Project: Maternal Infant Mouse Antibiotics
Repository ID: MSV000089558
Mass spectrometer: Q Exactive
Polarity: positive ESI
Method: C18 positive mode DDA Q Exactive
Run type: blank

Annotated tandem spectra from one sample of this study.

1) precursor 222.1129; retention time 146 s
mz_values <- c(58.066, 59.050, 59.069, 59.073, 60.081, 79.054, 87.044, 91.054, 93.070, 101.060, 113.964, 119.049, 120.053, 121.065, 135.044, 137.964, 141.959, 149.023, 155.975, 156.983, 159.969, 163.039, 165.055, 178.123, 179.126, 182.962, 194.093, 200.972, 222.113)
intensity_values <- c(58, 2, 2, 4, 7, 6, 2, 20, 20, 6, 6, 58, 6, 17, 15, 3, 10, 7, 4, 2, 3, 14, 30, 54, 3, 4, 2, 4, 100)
label <- c("C3H8N+", NA, NA, NA, "C3H10N+", "C6H7+", NA, "C7H7+", "C7H9+", "C5H9O2+", NA, "C8H7O+", NA, "C8H9O+", "C8H7O2+ loss of C4H9NO", NA, NA, "C8H5O3+ loss of C4H11N", NA, NA, NA, "C9H7O3+ loss of C3H9N", "C9H9O3+ loss of C3H7N", "C11H16NO+ loss of CO2", NA, NA, NA, NA, "C12H16NO3+ (precursor)")
ID: Composition C12H16NO3+; not identified further.

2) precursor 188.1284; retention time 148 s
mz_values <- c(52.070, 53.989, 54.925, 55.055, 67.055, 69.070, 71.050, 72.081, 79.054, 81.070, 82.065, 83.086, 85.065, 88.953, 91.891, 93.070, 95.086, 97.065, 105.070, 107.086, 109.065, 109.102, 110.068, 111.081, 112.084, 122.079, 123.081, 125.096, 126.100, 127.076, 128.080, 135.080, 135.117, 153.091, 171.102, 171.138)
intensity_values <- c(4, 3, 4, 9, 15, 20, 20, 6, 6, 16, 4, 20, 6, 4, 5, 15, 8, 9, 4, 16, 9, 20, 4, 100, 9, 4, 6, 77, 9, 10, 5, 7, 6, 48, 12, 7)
label <- c(NA, NA, NA, "C4H7+", "C5H7+", "C5H9+", "C4H7O+", NA, "C6H7+", "C6H9+", NA, "C6H11+", "C5H9O+", NA, NA, "C7H9+ loss of C2H9NO3", "C7H11+ loss of C2H7NO3", "C6H9O+ loss of C3H9NO2", NA, "C8H11+ loss of CH7NO3", "C7H9O+ loss of C2H9NO2", "C8H13+ loss of CH5NO3", NA, "C7H11O+ loss of C2H7NO2", NA, NA, "C8H11O+ loss of CH7NO2", "C8H13O+ loss of CH5NO2", NA, "C7H11O2+ loss of C2H7NO", NA, "C9H11O+ loss of 2 H2O + NH3", NA, "C9H13O2+ loss of H2O + NH3", "C9H15O3+ loss of NH3", NA)
ID: C9H18NO3+; most likely C9H14O3 as [M+NH4]+. No structure assigned. Class: Lactones.
Ranked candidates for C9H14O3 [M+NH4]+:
5-acetyl-4,4,5-trimethyloxolan-2-one, CC(=O)C1(C)OC(=O)CC1(C)C, p=6%
7-acetyl-7-methyloxepan-2-one, CC(=O)C1(C)CCCCC(=O)O1, p=4%
not listed, p=90%

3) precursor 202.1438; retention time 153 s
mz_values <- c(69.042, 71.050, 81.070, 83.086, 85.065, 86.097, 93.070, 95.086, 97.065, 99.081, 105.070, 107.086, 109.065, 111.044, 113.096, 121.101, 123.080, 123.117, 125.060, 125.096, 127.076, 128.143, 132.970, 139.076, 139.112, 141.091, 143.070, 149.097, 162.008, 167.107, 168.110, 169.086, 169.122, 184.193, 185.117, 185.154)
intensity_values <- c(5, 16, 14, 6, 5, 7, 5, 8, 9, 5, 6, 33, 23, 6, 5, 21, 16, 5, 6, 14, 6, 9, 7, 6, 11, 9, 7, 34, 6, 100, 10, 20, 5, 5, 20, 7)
label <- c(NA, "C4H7O+", "C6H9+", "C6H11+", "C5H9O+", NA, "C7H9+", "C7H11+", "C6H9O+", "C6H11O+", "C8H9+ loss of C2H11NO3", "C8H11+ loss of C2H9NO3", "C7H9O+ loss of C3H11NO2", "C6H7O2+ loss of C4H13NO", "C7H13O+ loss of C3H7NO2", "C9H13+ loss of CH7NO3", "C8H11O+ loss of C2H9NO2", "C9H15+ loss of CH5NO3", "C7H9O2+ loss of C3H11NO", "C8H13O+ loss of C2H7NO2", "C7H11O2+ loss of C3H9NO", NA, NA, "C8H11O2+ loss of C2H9NO", "C9H15O+ loss of CH5NO2", "C8H13O2+ loss of C2H7NO", "C7H11O3+ loss of C3H9N", "C10H13O+ loss of 2 H2O + NH3", NA, "C10H15O2+ loss of H2O + NH3", NA, NA, NA, NA, "C10H17O3+ loss of NH3", NA)
ID: C10H20NO3+; most likely C10H16O3 as [M+NH4]+. No structure assigned.

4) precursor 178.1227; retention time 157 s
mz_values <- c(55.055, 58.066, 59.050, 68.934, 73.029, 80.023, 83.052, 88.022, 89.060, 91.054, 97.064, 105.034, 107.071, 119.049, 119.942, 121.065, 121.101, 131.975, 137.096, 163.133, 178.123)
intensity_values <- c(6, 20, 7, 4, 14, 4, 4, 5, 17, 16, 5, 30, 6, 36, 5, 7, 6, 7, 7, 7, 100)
label <- c("C4H7+", "C3H8N+", "C3H7O+", NA, NA, NA, NA, NA, NA, "C7H7+ loss of C4H9NO", "C6H9O+ loss of C5H7N", "C7H5O+ loss of C4H11N", NA, "C8H7O+ loss of C3H9N", NA, "C8H9O+ loss of C3H7N", "C9H13+ loss of C2H3NO", NA, "C9H13O+ loss of C2H3N", NA, "C11H16NO+ (precursor)")
ID: Composition C11H16NO+; not identified further.
Ranked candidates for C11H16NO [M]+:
trimethyl(phenacyl)azanium, C[N+](C)(C)CC(=O)c1ccccc1, p=32%
not listed, p=68%

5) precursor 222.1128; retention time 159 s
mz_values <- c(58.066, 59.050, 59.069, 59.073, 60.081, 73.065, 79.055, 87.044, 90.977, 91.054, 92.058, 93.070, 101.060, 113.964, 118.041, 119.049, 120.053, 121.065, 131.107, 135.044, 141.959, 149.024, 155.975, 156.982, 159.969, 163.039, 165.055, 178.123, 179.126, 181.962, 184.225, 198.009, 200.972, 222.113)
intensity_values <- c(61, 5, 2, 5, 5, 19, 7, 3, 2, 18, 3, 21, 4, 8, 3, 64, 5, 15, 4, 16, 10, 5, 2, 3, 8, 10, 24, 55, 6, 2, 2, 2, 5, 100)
label <- c("C3H8N+", "C3H7O+", NA, NA, "C3H10N+", "C4H9O+", "C6H7+", "C4H7O2+", NA, "C7H7+", NA, "C7H9+", "C5H9O2+", NA, NA, "C8H7O+", NA, "C8H9O+", NA, "C8H7O2+ loss of C4H9NO", NA, "C8H5O3+ loss of C4H11N", NA, NA, NA, "C9H7O3+ loss of C3H9N", "C9H9O3+ loss of C3H7N", "C11H16NO+ loss of CO2", NA, NA, NA, NA, NA, "C12H16NO3+ (precursor)")
ID: Composition C12H16NO3+; not identified further.

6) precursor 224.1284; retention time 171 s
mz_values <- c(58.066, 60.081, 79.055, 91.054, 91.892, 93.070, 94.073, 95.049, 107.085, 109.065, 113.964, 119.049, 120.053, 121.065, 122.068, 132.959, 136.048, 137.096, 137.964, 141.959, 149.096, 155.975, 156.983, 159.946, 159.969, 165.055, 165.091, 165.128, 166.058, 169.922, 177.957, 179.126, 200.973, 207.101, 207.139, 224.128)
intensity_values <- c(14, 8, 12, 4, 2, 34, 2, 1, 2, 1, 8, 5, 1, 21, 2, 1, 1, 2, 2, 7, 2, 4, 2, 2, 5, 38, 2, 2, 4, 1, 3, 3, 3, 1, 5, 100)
label <- c("C3H8N+", "C3H10N+", "C6H7+", "C7H7+", NA, "C7H9+", NA, NA, "C8H11+", NA, NA, "C8H7O+", NA, "C8H9O+", NA, NA, NA, "C9H13O+ loss of C3H5NO2", NA, NA, "C10H13O+ loss of C2H5NO2", NA, NA, NA, NA, "C9H9O3+ loss of C3H9N", "C10H13O2+ loss of C2H5NO", "C11H17O+ loss of CHNO2", NA, NA, NA, NA, NA, NA, NA, "C12H18NO3+ (precursor)")
ID: Composition C12H18NO3+; not identified further.

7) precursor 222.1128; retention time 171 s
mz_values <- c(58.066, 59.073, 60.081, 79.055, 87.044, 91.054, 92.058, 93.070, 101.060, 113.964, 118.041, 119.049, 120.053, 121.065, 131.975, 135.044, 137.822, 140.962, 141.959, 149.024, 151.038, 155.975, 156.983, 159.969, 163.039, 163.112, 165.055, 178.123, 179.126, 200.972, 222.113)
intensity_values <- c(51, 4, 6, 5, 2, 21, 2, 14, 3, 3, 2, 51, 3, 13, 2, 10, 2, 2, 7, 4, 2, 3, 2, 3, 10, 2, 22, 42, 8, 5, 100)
label <- c("C3H8N+", NA, "C3H10N+", "C6H7+", NA, "C7H7+", NA, "C7H9+", "C5H9O2+", NA, NA, "C8H7O+", NA, "C8H9O+", NA, "C8H7O2+ loss of C4H9NO", NA, NA, NA, "C8H5O3+ loss of C4H11N", NA, NA, NA, NA, "C9H7O3+ loss of C3H9N", NA, "C9H9O3+ loss of C3H7N", "C11H16NO+ loss of CO2", NA, NA, "C12H16NO3+ (precursor)")
ID: Composition C12H16NO3+; not identified further.

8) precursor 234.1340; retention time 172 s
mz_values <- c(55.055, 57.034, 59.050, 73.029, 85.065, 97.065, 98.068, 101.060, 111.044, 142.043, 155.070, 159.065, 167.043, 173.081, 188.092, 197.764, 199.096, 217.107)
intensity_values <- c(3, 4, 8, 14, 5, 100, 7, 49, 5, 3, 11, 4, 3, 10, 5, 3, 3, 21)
label <- c(NA, NA, "C3H7O+", "C3H5O2+", "C5H9O+", "C6H9O+", NA, "C5H9O2+", "C6H7O2+", NA, "C8H11O3+ loss of C2H9NO2", "C7H11O4+ loss of C3H9NO", NA, "C8H13O4+ loss of C2H7NO", "C8H14NO4+ loss of C2H6O", NA, NA, "C10H17O5+ loss of NH3")
ID: Composition C10H20NO5+; not identified further.

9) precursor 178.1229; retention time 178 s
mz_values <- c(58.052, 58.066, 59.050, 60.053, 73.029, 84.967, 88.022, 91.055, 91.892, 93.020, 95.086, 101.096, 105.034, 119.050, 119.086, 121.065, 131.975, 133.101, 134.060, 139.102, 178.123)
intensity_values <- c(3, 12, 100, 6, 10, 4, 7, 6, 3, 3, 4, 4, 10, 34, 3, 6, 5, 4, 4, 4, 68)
label <- c(NA, "C3H8N+", "C3H7O+", NA, NA, NA, NA, "C7H7+ loss of C4H9NO", NA, NA, "C7H11+ loss of C4H5NO", "C6H13O+ loss of C5H3N", "C7H5O+ loss of C4H11N", "C8H7O+ loss of C3H9N", NA, "C8H9O+ loss of C3H7N", NA, "C10H13+ loss of CH3NO", NA, NA, "C11H16NO+ (precursor)")
ID: Composition C11H16NO+; not identified further.
Ranked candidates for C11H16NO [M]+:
(2-formylphenyl)methyl-trimethylazanium, C[N+](C)(C)Cc1ccccc1C=O, p=13%
trimethyl(phenacyl)azanium, C[N+](C)(C)CC(=O)c1ccccc1, p=9%
[(E)-2-(4-hydroxyphenyl)ethenyl]-trimethylazanium, C[N+](C)(C)C=Cc1ccc(O)cc1, p=3%
not listed, p=75%

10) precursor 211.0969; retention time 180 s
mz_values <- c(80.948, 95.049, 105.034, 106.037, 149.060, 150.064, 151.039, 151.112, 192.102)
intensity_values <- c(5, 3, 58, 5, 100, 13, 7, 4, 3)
label <- c(NA, NA, "C7H5O+", NA, "C9H9O2+ loss of C2H6O2", NA, "C8H7O3+ loss of C3H8O", NA, NA)
ID: C11H15O4+; most likely C11H14O4 as [M+H]+. No structure assigned. Class: Benzene and substituted derivatives.
Ranked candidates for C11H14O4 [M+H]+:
2-(2-Hydroxyethoxy)ethyl benzoate, O=C(OCCOCCO)c1ccccc1, p=55%
not listed, p=45%

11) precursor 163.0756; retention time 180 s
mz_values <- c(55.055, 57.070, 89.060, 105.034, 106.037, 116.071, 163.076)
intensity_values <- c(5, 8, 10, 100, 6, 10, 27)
label <- c("C4H7+", NA, NA, "C7H5O+ loss of C3H6O", NA, NA, "C10H11O2+ (precursor)")
ID: Composition C10H11O2+; not identified further.
Ranked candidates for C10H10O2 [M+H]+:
Benzoylacetone, CC(=O)CC(=O)c1ccccc1, p=29%
Allyl benzoate, C=CCOC(=O)c1ccccc1, p=10%
not listed, p=61%

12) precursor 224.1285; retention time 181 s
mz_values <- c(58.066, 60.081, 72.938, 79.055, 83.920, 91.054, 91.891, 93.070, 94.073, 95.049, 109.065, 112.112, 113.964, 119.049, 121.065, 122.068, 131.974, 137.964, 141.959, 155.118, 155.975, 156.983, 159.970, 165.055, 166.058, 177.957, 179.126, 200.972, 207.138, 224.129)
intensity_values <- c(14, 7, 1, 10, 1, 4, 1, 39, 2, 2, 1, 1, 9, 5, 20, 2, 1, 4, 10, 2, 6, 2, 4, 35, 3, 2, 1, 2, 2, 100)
label <- c("C3H8N+", "C3H10N+", NA, "C6H7+", NA, "C7H7+", NA, "C7H9+", NA, "C6H7O+", NA, NA, NA, "C8H7O+", "C8H9O+", NA, NA, NA, NA, NA, NA, NA, NA, "C9H9O3+ loss of C3H9N", NA, NA, NA, NA, NA, "C12H18NO3+ (precursor)")
ID: Composition C12H18NO3+; not identified further.

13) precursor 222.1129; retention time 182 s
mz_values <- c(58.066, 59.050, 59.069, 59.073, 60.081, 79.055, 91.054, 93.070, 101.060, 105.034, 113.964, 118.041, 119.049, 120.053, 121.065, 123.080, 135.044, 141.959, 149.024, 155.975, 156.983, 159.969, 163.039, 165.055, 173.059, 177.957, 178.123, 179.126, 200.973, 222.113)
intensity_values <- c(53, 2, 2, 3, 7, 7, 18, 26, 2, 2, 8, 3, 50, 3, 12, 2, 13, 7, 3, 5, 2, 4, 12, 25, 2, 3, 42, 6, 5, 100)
label <- c("C3H8N+", NA, NA, NA, "C3H10N+", "C6H7+", "C7H7+", "C7H9+", "C5H9O2+", NA, NA, NA, "C8H7O+", NA, "C8H9O+", NA, "C8H7O2+ loss of C4H9NO", NA, "C8H5O3+ loss of C4H11N", NA, NA, NA, "C9H7O3+ loss of C3H9N", "C9H9O3+ loss of C3H7N", NA, NA, "C11H16NO+ loss of CO2", NA, NA, "C12H16NO3+ (precursor)")
ID: Composition C12H16NO3+; not identified further.

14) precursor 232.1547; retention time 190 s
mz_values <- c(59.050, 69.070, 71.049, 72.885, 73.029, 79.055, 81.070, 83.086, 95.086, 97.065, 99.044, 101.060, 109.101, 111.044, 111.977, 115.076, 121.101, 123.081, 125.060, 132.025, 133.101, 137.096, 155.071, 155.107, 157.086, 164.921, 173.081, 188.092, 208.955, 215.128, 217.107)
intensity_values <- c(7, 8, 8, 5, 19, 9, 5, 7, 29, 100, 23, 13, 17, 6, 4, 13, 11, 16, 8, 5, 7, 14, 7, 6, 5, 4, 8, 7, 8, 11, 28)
label <- c("C3H7O+", "C5H9+", "C4H7O+", NA, "C3H5O2+", "C6H7+", "C6H9+", "C6H11+", "C7H11+", "C6H9O+", "C5H7O2+", "C5H9O2+", "C8H13+", "C6H7O2+", NA, "C6H11O2+", "C9H13+", "C8H11O+", "C7H9O2+", NA, "C10H13+ loss of CH9NO4", "C9H13O+ loss of C2H9NO3", "C8H11O3+ loss of C3H11NO", "C9H15O2+ loss of C2H7NO2", "C8H13O3+ loss of C3H9NO", NA, "C8H13O4+ loss of C3H9N", "C8H14NO4+ loss of C3H8", NA, "C11H19O4+ loss of NH3", NA)
ID: Composition C11H22NO4+; not identified further.

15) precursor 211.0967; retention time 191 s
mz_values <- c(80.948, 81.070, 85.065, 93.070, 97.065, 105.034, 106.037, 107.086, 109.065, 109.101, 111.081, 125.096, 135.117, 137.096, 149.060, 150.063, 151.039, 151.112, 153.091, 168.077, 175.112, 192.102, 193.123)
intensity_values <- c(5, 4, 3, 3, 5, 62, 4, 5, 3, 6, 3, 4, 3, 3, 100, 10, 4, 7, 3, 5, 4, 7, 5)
label <- c(NA, NA, NA, NA, "C6H9O+", "C7H5O+", NA, "C8H11+", NA, "C8H13+", NA, NA, NA, NA, "C9H9O2+ loss of C2H6O2", NA, NA, NA, NA, NA, NA, NA, NA)
ID: C11H15O4+; most likely C11H14O4 as [M+H]+. No structure assigned. Class: Benzene and substituted derivatives.
Ranked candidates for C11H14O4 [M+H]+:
2-(2-Hydroxyethoxy)ethyl benzoate, O=C(OCCOCCO)c1ccccc1, p=54%
not listed, p=46%

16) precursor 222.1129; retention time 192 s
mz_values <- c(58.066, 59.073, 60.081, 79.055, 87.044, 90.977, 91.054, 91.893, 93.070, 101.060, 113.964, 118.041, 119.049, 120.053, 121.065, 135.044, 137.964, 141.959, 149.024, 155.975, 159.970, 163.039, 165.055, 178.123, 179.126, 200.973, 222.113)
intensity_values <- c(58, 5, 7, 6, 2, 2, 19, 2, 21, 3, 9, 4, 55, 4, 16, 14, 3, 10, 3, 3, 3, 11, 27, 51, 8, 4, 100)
label <- c("C3H8N+", NA, "C3H10N+", "C6H7+", NA, NA, "C7H7+", NA, "C7H9+", "C5H9O2+", NA, NA, "C8H7O+", NA, "C8H9O+", "C8H7O2+ loss of C4H9NO", NA, NA, "C8H5O3+ loss of C4H11N", NA, NA, "C9H7O3+ loss of C3H9N", "C9H9O3+ loss of C3H7N", "C11H16NO+ loss of CO2", NA, NA, "C12H16NO3+ (precursor)")
ID: Composition C12H16NO3+; not identified further.

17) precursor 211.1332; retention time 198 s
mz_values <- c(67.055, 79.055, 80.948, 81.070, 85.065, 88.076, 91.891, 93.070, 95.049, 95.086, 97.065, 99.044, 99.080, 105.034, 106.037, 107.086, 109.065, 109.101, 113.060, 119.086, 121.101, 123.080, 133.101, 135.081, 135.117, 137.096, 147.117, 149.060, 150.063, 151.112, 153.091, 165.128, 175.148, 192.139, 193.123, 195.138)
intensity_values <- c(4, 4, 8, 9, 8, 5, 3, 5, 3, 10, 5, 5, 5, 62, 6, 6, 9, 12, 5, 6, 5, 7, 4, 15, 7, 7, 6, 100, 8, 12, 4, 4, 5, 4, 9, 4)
label <- c(NA, "C6H7+", NA, "C6H9+", "C5H9O+", NA, NA, "C7H9+", NA, "C7H11+", "C6H9O+", "C5H7O2+", "C6H11O+", "C7H5O+", NA, "C8H11+", "C7H9O+", "C8H13+", "C6H9O2+ loss of C6H10O", "C9H11+ loss of C3H8O3", "C9H13+ loss of C3H6O3", "C8H11O+ loss of C4H8O2", "C10H13+ loss of C2H6O3", "C9H11O+ loss of C3H8O2", "C10H15+ loss of C2H4O3", "C9H13O+ loss of C3H6O2", "C11H15+ loss of CH2O2 + H2O", "C9H9O2+ loss of C3H10O", NA, "C10H15O+ loss of C2H4O2", NA, NA, NA, NA, "C12H17O2+ loss of H2O", NA)
ID: Composition C12H19O3+; not identified further.

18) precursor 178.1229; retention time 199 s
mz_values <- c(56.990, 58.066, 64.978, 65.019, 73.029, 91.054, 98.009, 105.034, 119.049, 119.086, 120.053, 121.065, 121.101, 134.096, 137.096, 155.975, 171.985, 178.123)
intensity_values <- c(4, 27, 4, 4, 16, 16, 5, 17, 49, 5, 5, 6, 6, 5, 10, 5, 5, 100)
label <- c(NA, "C3H8N+", NA, NA, NA, "C7H7+ loss of C4H9NO", NA, "C7H5O+ loss of C4H11N", "C8H7O+ loss of C3H9N", "C9H11+ loss of C2H5NO", NA, "C8H9O+ loss of C3H7N", "C9H13+ loss of C2H3NO", "C9H12N+ loss of C2H4O", "C9H13O+ loss of C2H3N", NA, NA, "C11H16NO+ (precursor)")
ID: Composition C11H16NO+; not identified further.
Ranked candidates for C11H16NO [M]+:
trimethyl(phenacyl)azanium, C[N+](C)(C)CC(=O)c1ccccc1, p=32%
not listed, p=68%
